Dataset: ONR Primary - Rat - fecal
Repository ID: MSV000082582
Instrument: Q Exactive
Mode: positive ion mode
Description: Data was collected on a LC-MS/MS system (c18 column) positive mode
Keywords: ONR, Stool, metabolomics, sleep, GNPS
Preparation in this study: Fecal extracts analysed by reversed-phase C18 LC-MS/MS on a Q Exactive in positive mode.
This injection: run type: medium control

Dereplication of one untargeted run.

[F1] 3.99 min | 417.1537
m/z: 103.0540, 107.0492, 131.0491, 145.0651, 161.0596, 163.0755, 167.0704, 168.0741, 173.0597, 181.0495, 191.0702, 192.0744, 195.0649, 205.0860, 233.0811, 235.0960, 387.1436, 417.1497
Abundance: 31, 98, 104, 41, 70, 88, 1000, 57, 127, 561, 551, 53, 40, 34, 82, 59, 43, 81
The ion is C22H25O8+. Likely class: Furanoid lignans.
Peaks: 107.0492 = C7H7O+; 131.0491 = C9H7O+; 145.0651 = C10H9O+; 161.0596 = C10H9O2+; 163.0755 = C10H11O2+; 167.0704 = C9H11O3+; 173.0597 = C11H9O2+; 181.0495 = C9H9O4+; 191.0702 = C11H11O3+; 195.0649 = C10H11O4+; 233.0811 = C13H13O4+; 235.0960 = C13H15O4+; 387.1436 = C21H23O7+ (CH2O lost); 417.1497 = C22H25O8+ precursor

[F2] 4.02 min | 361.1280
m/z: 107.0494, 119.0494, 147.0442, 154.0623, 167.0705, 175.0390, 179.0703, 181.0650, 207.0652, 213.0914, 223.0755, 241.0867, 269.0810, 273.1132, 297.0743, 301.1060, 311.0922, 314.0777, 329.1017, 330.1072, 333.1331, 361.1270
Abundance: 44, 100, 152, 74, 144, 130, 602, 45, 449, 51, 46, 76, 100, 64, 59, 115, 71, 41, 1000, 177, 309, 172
C19H21O7+; most likely C19H20O7 as [M+H]+. No structure assigned.
Peaks: 107.0494 = C7H7O+; 119.0494 = C8H7O+; 147.0442 = C9H7O2+; 167.0705 = C9H11O3+; 175.0390 = C10H7O3+; 179.0703 = C10H11O3+; 181.0650 = C13H9O+; 207.0652 = C11H11O4+; 213.0914 = C14H13O2+; 223.0755 = C15H11O2+; 241.0867 = C15H13O3+; 269.0810 = C16H13O4+ (C3H8O3 lost); 301.1060 = C17H17O5+ (C2H4O2 lost); 311.0922 = C18H15O5+ (CH6O2 lost); 329.1017 = C18H17O6+ (CH4O lost); 333.1331 = C18H21O6+ (CO lost); 361.1270 = C19H21O7+ precursor

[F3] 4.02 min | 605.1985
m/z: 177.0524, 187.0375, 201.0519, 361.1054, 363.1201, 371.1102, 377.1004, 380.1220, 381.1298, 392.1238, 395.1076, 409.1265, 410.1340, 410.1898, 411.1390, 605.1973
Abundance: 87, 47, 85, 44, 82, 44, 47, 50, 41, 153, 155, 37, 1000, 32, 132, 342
C31H34NaO11+; most likely C31H34O11 as [M+Na]+. No structure assigned. Likely class: 2-arylbenzofuran flavonoids.
Peaks: 177.0524 = C8H10NaO3+; 187.0375 = C9H8NaO3+; 201.0519 = C10H10NaO3+; 361.1054 = C20H18NaO5+; 363.1201 = C20H20NaO5+; 371.1102 = C18H20NaO7+; 377.1004 = C20H18NaO6+; 381.1298 = C20H22NaO6+; 392.1238 = C21H21NaO6+•; 410.1340 = C21H23NaO7+•; 605.1973 = C31H34NaO11+ precursor
Possible structures for C31H34O11 [M+Na]+ (probability): COc1cc(C(=O)C(CO)Oc2c(OC)cc(C3Oc4c(OC)cc(C=CCO)cc4C3CO)cc2OC)ccc1O (in silico) (0.18); none of these (0.82)

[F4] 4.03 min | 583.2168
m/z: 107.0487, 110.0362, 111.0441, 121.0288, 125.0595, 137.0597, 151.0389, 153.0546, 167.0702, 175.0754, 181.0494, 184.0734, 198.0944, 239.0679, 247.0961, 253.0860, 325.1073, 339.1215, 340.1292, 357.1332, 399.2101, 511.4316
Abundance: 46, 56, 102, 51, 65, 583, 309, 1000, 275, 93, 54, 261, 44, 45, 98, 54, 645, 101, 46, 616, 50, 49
Tentative composition C31H35O11+.
Peaks: 107.0487 = C7H7O+; 111.0441 = C6H7O2+; 121.0288 = C7H5O2+; 125.0595 = C7H9O2+; 137.0597 = C8H9O2+; 151.0389 = C8H7O3+; 153.0546 = C8H9O3+; 167.0702 = C9H11O3+; 175.0754 = C11H11O2+; 181.0494 = C9H9O4+; 184.0734 = C9H12O4+•; 247.0961 = C14H15O4+; 253.0860 = C16H13O3+; 325.1073 = C19H17O5+; 339.1215 = C20H19O5+; 357.1332 = C20H21O6+

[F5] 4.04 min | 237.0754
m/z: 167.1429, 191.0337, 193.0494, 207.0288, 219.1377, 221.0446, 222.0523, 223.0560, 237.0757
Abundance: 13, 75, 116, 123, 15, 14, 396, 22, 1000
C12H13O5+; most likely C12H12O5 as [M+H]+. No structure assigned. Likely class: Coumarins and derivatives.
Peaks: 191.0337 = C10H7O4+ (C2H6O lost); 193.0494 = C10H9O4+ (C2H4O lost); 207.0288 = C10H7O5+ (C2H6 lost); 222.0523 = C11H10O5+•; 237.0757 = C12H13O5+ precursor
Possible structures for C12H12O5 [M+H]+ (probability): 5,6,7-Trimethoxycoumarin, COc1cc2oc(=O)ccc2c(OC)c1OC (0.15); none of these (0.85)

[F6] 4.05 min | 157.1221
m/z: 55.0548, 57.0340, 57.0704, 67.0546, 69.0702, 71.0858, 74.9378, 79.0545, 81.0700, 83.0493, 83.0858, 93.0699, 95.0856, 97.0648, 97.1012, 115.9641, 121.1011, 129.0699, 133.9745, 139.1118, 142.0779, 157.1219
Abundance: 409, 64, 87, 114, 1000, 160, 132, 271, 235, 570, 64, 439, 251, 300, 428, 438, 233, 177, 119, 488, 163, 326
C9H17O2+; most likely C9H16O2 as [M+H]+. No structure assigned. Likely class: Lactones.
Peaks: 55.0548 = C4H7+; 57.0340 = C3H5O+; 57.0704 = C4H9+; 67.0546 = C5H7+ (C4H10O2 lost); 69.0702 = C5H9+ (C4H8O2 lost); 71.0858 = C5H11+ (C4H6O2 lost); 79.0545 = C6H7+ (C3H10O2 lost); 81.0700 = C6H9+ (C3H8O2 lost); 83.0493 = C5H7O+ (C4H10O lost); 83.0858 = C6H11+ (C3H6O2 lost); 93.0699 = C7H9+ (C2H8O2 lost); 95.0856 = C7H11+ (C2H6O2 lost); 97.0648 = C6H9O+ (C3H8O lost); 97.1012 = C7H13+ (C2H4O2 lost); 121.1011 = C9H13+ (2 H2O lost); 139.1118 = C9H15O+ (H2O lost); 157.1219 = C9H17O2+ precursor
Possible structures for C9H16O2 [M+H]+ (probability): Delta-nonalactone, CCCCC1CCCC(=O)O1 (0.21); -Nonanolactone, CCCCCC1CCC(=O)O1 (0.14); 3-Methyl-4-octanolide, CCCCC1OC(=O)CC1C (0.05); 4-Hydroxynonenal, CCCCCC(O)C=CC=O (0.03); none of these (0.57)

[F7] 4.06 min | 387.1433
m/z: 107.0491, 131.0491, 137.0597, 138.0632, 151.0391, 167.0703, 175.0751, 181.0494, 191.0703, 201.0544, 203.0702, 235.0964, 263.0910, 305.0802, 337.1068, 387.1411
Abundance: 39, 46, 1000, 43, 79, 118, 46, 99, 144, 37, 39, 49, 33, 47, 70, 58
The ion is C21H23O7+.
Peaks: 131.0491 = C9H7O+; 137.0597 = C8H9O2+; 151.0391 = C8H7O3+; 167.0703 = C9H11O3+; 175.0751 = C11H11O2+; 181.0494 = C9H9O4+; 191.0703 = C11H11O3+; 235.0964 = C13H15O4+; 305.0802 = C19H13O4+ (C2H10O3 lost); 337.1068 = C20H17O5+ (CH6O2 lost); 387.1411 = C21H23O7+ precursor

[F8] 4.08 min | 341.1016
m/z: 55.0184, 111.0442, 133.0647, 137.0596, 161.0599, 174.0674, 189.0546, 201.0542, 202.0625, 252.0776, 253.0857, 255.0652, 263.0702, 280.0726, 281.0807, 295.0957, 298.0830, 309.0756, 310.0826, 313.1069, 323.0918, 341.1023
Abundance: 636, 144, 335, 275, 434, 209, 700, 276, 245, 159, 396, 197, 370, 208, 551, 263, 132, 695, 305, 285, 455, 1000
The ion is C19H17O6+.
Peaks: 55.0184 = C3H3O+; 111.0442 = C6H7O2+; 133.0647 = C9H9O+; 137.0596 = C8H9O2+; 161.0599 = C10H9O2+; 174.0674 = C11H10O2+•; 189.0546 = C11H9O3+; 201.0542 = C12H9O3+; 202.0625 = C12H10O3+•; 252.0776 = C16H12O3+•; 253.0857 = C16H13O3+ (C3H4O3 lost); 255.0652 = C15H11O4+ (C4H6O2 lost); 263.0702 = C17H11O3+ (C2H6O3 lost); 280.0726 = C17H12O4+•; 281.0807 = C17H13O4+ (C2H4O2 lost); 295.0957 = C18H15O4+ (CH2O2 lost); 298.0830 = C17H14O5+•; 309.0756 = C18H13O5+ (CH4O lost); 310.0826 = C18H14O5+•; 313.1069 = C18H17O5+ (CO lost); 323.0918 = C19H15O5+ (H2O lost); 341.1023 = C19H17O6+ precursor

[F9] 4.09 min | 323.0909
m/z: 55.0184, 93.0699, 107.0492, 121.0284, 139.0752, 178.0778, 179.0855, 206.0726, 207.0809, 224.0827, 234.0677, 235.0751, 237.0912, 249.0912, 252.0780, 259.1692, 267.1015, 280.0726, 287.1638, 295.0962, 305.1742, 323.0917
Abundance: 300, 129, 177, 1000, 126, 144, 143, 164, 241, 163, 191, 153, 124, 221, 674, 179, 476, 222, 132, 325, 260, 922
The ion is C19H15O5+.
Peaks: 55.0184 = C3H3O+; 93.0699 = C7H9+; 107.0492 = C7H7O+; 121.0284 = C7H5O2+; 178.0778 = C14H10+•; 179.0855 = C14H11+; 206.0726 = C15H10O+•; 207.0809 = C15H11O+; 224.0827 = C15H12O2+•; 234.0677 = C16H10O2+•; 235.0751 = C16H11O2+ (C3H4O3 lost); 237.0912 = C16H13O2+ (C3H2O3 lost); 249.0912 = C17H13O2+ (C2H2O3 lost); 252.0780 = C16H12O3+•; 267.1015 = C17H15O3+ (C2O2 lost); 280.0726 = C17H12O4+•; 295.0962 = C18H15O4+ (CO lost); 323.0917 = C19H15O5+ precursor

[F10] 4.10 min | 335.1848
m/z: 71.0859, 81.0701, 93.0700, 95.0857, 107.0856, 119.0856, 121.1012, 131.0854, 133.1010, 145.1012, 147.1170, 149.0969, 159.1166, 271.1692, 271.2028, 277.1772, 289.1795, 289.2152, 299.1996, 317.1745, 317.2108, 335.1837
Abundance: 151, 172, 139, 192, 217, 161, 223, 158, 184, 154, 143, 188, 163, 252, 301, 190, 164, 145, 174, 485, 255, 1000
The ion is C19H27O5+.
Peaks: 71.0859 = C5H11+; 81.0701 = C6H9+; 93.0700 = C7H9+; 95.0857 = C7H11+; 107.0856 = C8H11+; 119.0856 = C9H11+; 121.1012 = C9H13+; 131.0854 = C10H11+; 133.1010 = C10H13+; 145.1012 = C11H13+; 147.1170 = C11H15+; 149.0969 = C10H13O+; 159.1166 = C12H15+; 271.1692 = C18H23O2+ (CH2O2 + H2O lost); 289.1795 = C18H25O3+ (CH2O2 lost); 317.1745 = C19H25O4+ (H2O lost); 335.1837 = C19H27O5+ precursor

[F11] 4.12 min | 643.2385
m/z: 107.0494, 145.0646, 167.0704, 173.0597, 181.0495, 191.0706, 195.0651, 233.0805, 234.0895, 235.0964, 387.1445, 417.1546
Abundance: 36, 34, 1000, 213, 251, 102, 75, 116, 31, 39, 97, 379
C33H39O13+; most likely C33H38O13 as [M+H]+. No structure assigned. Likely class: Furanoid lignans.
Peaks: 167.0704 = C9H11O3+; 173.0597 = C11H9O2+; 181.0495 = C9H9O4+; 191.0706 = C11H11O3+; 195.0651 = C10H11O4+; 233.0805 = C13H13O4+; 387.1445 = C21H23O7+; 417.1546 = C22H25O8+

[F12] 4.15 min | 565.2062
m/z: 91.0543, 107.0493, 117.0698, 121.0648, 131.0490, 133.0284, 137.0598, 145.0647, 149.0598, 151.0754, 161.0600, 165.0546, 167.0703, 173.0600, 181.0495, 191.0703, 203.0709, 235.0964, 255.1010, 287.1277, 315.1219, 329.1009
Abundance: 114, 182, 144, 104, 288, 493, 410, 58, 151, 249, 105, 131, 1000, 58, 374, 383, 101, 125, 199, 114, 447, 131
The ion is C31H33O10+.
Peaks: 91.0543 = C7H7+; 107.0493 = C7H7O+; 117.0698 = C9H9+; 121.0648 = C8H9O+; 131.0490 = C9H7O+; 133.0284 = C8H5O2+; 137.0598 = C8H9O2+; 145.0647 = C10H9O+; 149.0598 = C9H9O2+; 151.0754 = C9H11O2+; 161.0600 = C10H9O2+; 165.0546 = C9H9O3+; 167.0703 = C9H11O3+; 173.0600 = C11H9O2+; 181.0495 = C9H9O4+; 191.0703 = C11H11O3+; 203.0709 = C12H11O3+; 235.0964 = C13H15O4+; 255.1010 = C16H15O3+; 287.1277 = C17H19O4+; 315.1219 = C18H19O5+; 329.1009 = C18H17O6+

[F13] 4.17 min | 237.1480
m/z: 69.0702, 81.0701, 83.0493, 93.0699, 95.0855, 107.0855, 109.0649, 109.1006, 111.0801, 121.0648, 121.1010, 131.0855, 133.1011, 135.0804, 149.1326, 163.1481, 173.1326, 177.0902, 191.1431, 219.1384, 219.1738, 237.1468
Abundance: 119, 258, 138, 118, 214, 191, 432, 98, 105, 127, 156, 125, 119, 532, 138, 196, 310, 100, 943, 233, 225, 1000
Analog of Rupestonic acid (C=C(C(=O)O)C1CCC(C)C2CC(=O)C(C)=C2C1); mass difference -12.0000, -C. (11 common, 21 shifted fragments) That gives C14H20O3 ([M+H]+). Treat the relationship as a lead only.
Peaks: 69.0702 = C5H9+; 81.0701 = C6H9+; 83.0493 = C5H7O+; 93.0699 = C7H9+; 95.0855 = C7H11+; 107.0855 = C8H11+; 109.0649 = C7H9O+; 111.0801 = C7H11O+; 121.0648 = C8H9O+; 121.1010 = C9H13+; 131.0855 = C10H11+; 133.1011 = C10H13+; 135.0804 = C9H11O+; 149.1326 = C11H17+ (C3H4O3 lost); 163.1481 = C12H19+ (C2H2O3 lost); 173.1326 = C13H17+ (CH2O2 + H2O lost); 177.0902 = C11H13O2+ (C3H8O lost); 191.1431 = C13H19O+ (CH2O2 lost); 219.1384 = C14H19O2+ (H2O lost); 237.1468 = C14H21O3+ precursor

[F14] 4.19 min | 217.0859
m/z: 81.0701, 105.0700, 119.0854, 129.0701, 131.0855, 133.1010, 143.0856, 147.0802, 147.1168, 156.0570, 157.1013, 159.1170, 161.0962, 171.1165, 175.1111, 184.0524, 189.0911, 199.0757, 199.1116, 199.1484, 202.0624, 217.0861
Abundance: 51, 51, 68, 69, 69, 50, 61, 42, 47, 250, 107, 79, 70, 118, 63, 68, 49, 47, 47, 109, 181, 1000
The ion is C13H13O3+.
Peaks: 81.0701 = C6H9+; 105.0700 = C8H9+; 119.0854 = C9H11+ (C4H2O3 lost); 129.0701 = C10H9+ (C3H4O3 lost); 131.0855 = C10H11+ (C3H2O3 lost); 133.1010 = C10H13+ (C3O3 lost); 143.0856 = C11H11+ (C2H2O3 lost); 147.0802 = C10H11O+ (C3H2O2 lost); 156.0570 = C11H8O+•; 161.0962 = C11H13O+ (C2O2 lost); 184.0524 = C12H8O2+•; 189.0911 = C12H13O2+ (CO lost); 199.0757 = C13H11O2+ (H2O lost); 202.0624 = C12H10O3+•; 217.0861 = C13H13O3+ precursor

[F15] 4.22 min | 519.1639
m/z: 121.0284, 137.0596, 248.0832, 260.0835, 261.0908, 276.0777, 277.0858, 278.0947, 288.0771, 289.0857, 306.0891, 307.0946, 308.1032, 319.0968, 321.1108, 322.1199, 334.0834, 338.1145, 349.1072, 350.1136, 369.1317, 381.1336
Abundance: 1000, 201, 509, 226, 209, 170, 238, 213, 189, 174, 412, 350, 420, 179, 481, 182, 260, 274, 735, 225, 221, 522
The ion is C29H27O9+.
Peaks: 121.0284 = C7H5O2+; 137.0596 = C8H9O2+; 248.0832 = C17H12O2+•; 260.0835 = C18H12O2+•; 261.0908 = C18H13O2+; 276.0777 = C18H12O3+•; 277.0858 = C18H13O3+; 288.0771 = C19H12O3+•; 289.0857 = C19H13O3+; 306.0891 = C19H14O4+•; 319.0968 = C20H15O4+; 322.1199 = C20H18O4+•; 334.0834 = C20H14O5+•; 338.1145 = C20H18O5+•; 349.1072 = C21H17O5+; 381.1336 = C22H21O6+

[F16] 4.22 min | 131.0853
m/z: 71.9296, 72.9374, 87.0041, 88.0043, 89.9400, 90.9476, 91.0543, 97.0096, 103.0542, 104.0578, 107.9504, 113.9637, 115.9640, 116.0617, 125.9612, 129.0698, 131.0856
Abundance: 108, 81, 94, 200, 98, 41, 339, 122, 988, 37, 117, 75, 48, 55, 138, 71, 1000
The ion is C10H11+.
Peaks: 91.0543 = C7H7+ (C3H4 lost); 103.0542 = C8H7+ (C2H4 lost); 131.0856 = C10H11+ precursor

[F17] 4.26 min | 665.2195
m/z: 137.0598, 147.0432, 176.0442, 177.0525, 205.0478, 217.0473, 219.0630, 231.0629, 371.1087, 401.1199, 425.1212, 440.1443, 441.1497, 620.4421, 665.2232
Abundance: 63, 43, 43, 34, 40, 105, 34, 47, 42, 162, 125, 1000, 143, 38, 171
C33H38NaO13+; most likely C33H38O13 as [M+Na]+. No structure assigned. Likely class: Furanoid lignans.
Peaks: 137.0598 = C8H9O2+; 147.0432 = C9H7O2+; 217.0473 = C10H10NaO4+; 231.0629 = C11H12NaO4+; 401.1199 = C19H22NaO8+; 425.1212 = C21H22NaO8+; 440.1443 = C22H25NaO8+•; 665.2232 = C33H38NaO13+ precursor
Possible structures for C33H38O13 [M+Na]+ (probability): HDPP-syringaresinol, COc1cc(C(=O)C(CO)Oc2c(OC)cc(C3OCC4C(c5cc(OC)c(O)c(OC)c5)OCC34)cc2OC)cc(OC)c1O (in silico) (0.23); none of these (0.77)

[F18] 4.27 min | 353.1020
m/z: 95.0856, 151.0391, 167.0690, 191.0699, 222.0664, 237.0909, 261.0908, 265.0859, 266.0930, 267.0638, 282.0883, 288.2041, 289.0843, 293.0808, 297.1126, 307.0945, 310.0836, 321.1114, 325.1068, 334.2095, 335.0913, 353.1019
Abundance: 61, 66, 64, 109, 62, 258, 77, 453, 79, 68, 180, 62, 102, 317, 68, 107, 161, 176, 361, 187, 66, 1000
C20H17O6+; most likely C20H16O6 as [M+H]+. No structure assigned.
Peaks: 151.0391 = C8H7O3+; 191.0699 = C11H11O3+; 237.0909 = C16H13O2+; 261.0908 = C18H13O2+ (C2H4O4 lost); 265.0859 = C17H13O3+ (C3H4O3 lost); 266.0930 = C17H14O3+•; 282.0883 = C17H14O4+•; 293.0808 = C18H13O4+ (C2H4O2 lost); 297.1126 = C18H17O4+ (C2O2 lost); 310.0836 = C18H14O5+•; 325.1068 = C19H17O5+ (CO lost); 335.0913 = C20H15O5+ (H2O lost); 353.1019 = C20H17O6+ precursor

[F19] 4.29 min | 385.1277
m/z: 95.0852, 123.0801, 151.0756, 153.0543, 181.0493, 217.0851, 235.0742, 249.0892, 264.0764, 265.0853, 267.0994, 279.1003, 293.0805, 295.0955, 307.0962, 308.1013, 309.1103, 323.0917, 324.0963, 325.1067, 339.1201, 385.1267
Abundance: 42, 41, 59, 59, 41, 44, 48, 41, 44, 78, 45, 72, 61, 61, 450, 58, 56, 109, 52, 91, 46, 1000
The ion is C21H21O7+.
Peaks: 95.0852 = C7H11+; 123.0801 = C8H11O+; 151.0756 = C9H11O2+; 153.0543 = C8H9O3+; 181.0493 = C9H9O4+; 217.0851 = C13H13O3+; 265.0853 = C17H13O3+; 293.0805 = C18H13O4+ (C3H8O3 lost); 295.0955 = C18H15O4+ (C3H6O3 lost); 307.0962 = C19H15O4+ (C2H6O3 lost); 323.0917 = C19H15O5+ (C2H6O2 lost); 325.1067 = C19H17O5+ (C2H4O2 lost); 385.1267 = C21H21O7+ precursor

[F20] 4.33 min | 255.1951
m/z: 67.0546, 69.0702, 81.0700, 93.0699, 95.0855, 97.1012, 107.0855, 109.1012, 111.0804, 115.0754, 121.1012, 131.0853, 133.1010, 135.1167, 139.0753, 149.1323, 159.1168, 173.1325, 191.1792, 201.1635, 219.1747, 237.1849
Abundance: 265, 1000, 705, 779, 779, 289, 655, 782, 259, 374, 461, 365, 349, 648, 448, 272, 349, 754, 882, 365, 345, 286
The ion is C15H27O3+.
Peaks: 67.0546 = C5H7+; 69.0702 = C5H9+; 81.0700 = C6H9+; 93.0699 = C7H9+; 95.0855 = C7H11+; 97.1012 = C7H13+; 107.0855 = C8H11+; 109.1012 = C8H13+; 111.0804 = C7H11O+; 115.0754 = C6H11O2+; 121.1012 = C9H13+; 131.0853 = C10H11+; 133.1010 = C10H13+; 135.1167 = C10H15+; 139.0753 = C8H11O2+; 149.1323 = C11H17+; 159.1168 = C12H15+ (C3H12O3 lost); 173.1325 = C13H17+ (C2H10O3 lost); 191.1792 = C14H23+ (CH2O2 + H2O lost); 201.1635 = C15H21+ (3 H2O lost); 219.1747 = C15H23O+ (2 H2O lost); 237.1849 = C15H25O2+ (H2O lost)

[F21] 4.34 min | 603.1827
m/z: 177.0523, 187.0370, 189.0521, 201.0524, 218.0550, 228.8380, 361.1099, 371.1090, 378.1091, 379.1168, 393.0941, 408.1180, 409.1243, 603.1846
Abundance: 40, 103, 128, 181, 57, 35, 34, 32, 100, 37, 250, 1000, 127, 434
C31H32NaO11+; most likely C31H32O11 as [M+Na]+. No structure assigned. Likely class: 2-arylbenzofuran flavonoids.
Peaks: 177.0523 = C8H10NaO3+; 187.0370 = C9H8NaO3+; 189.0521 = C9H10NaO3+; 201.0524 = C10H10NaO3+; 378.1091 = C22H18O6+•; 393.0941 = C20H18NaO7+; 408.1180 = C21H21NaO7+•; 603.1846 = C31H32NaO11+ precursor
Possible structures for C31H32O11 [M+Na]+ (probability): COc1cc(C(=O)C(CO)Oc2c(OC)cc(C3Oc4c(OC)cc(C=CC=O)cc4C3CO)cc2OC)ccc1O (in silico) (0.16); none of these (0.84)

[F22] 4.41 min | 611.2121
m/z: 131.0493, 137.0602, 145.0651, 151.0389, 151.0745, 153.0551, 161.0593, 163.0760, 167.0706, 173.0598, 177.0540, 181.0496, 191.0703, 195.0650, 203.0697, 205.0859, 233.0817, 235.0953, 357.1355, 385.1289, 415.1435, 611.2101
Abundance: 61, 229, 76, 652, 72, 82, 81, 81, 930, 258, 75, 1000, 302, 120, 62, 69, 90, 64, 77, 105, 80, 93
The ion is C32H35O12+. Likely class: Furanoid lignans.
Peaks: 131.0493 = C9H7O+; 137.0602 = C8H9O2+; 145.0651 = C10H9O+; 151.0389 = C8H7O3+; 151.0745 = C9H11O2+; 153.0551 = C8H9O3+; 161.0593 = C10H9O2+; 163.0760 = C10H11O2+; 167.0706 = C9H11O3+; 173.0598 = C11H9O2+; 177.0540 = C10H9O3+; 181.0496 = C9H9O4+; 191.0703 = C11H11O3+; 195.0650 = C10H11O4+; 203.0697 = C12H11O3+; 205.0859 = C12H13O3+; 233.0817 = C13H13O4+; 385.1289 = C21H21O7+; 611.2101 = C32H35O12+ precursor

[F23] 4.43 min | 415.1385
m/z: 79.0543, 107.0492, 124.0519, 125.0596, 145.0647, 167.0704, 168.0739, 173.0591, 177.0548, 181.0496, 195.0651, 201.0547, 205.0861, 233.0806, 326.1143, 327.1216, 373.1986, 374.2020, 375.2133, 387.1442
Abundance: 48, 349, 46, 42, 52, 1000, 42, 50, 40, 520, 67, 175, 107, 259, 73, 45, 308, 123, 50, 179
The ion is C22H23O8+.
Peaks: 79.0543 = C6H7+; 107.0492 = C7H7O+; 125.0596 = C7H9O2+; 145.0647 = C10H9O+; 167.0704 = C9H11O3+; 173.0591 = C11H9O2+; 181.0496 = C9H9O4+; 195.0651 = C10H11O4+; 201.0547 = C12H9O3+; 205.0861 = C12H13O3+; 233.0806 = C13H13O4+; 327.1216 = C19H19O5+ (C3H4O3 lost); 387.1442 = C21H23O7+ (CO lost)
Possible structures (probability): COc1cc(C=C(C=O)C(C=O)=Cc2cc(OC)c(O)c(OC)c2)cc(OC)c1O as [M+H]+ (0.19); C=C(C(=O)c1cc(OC)c(O)c(OC)c1)C(CO)C(=O)c1cc(OC)c(O)c(OC)c1 as [M+H-H2O]+ (0.07); COc1cc(C2OC(=O)C3C(c4cc(OC)c(O)c(OC)c4)OCC23)cc(OC)c1O as [M+H-H2O]+ (in silico) (0.04); none of these (0.70)

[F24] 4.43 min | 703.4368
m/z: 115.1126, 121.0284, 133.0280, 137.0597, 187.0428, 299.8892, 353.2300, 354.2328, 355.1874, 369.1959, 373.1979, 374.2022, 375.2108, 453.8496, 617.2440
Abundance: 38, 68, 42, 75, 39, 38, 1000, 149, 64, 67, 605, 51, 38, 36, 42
Unassigned.

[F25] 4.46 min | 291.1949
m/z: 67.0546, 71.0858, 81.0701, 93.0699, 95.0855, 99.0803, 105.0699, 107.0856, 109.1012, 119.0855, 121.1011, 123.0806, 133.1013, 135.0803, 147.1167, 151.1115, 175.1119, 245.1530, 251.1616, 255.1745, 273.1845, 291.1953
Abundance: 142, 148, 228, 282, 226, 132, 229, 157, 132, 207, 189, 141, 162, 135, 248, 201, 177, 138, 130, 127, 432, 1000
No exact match. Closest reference: FA 18:4;O ([M+H-H2O]+ 275.2006), shifted by +15.9949 (+O). (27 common, 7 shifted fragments) That gives C18H27O3+. The link is tentative.
Peaks: 67.0546 = C5H7+; 81.0701 = C6H9+; 93.0699 = C7H9+; 95.0855 = C7H11+; 99.0803 = C6H11O+; 105.0699 = C8H9+; 107.0856 = C8H11+; 109.1012 = C8H13+; 119.0855 = C9H11+; 121.1011 = C9H13+; 123.0806 = C8H11O+; 133.1013 = C10H13+; 135.0803 = C9H11O+; 147.1167 = C11H15+; 151.1115 = C10H15O+; 175.1119 = C12H15O+; 273.1845 = C18H25O2+ (H2O lost); 291.1953 = C18H27O3+ precursor
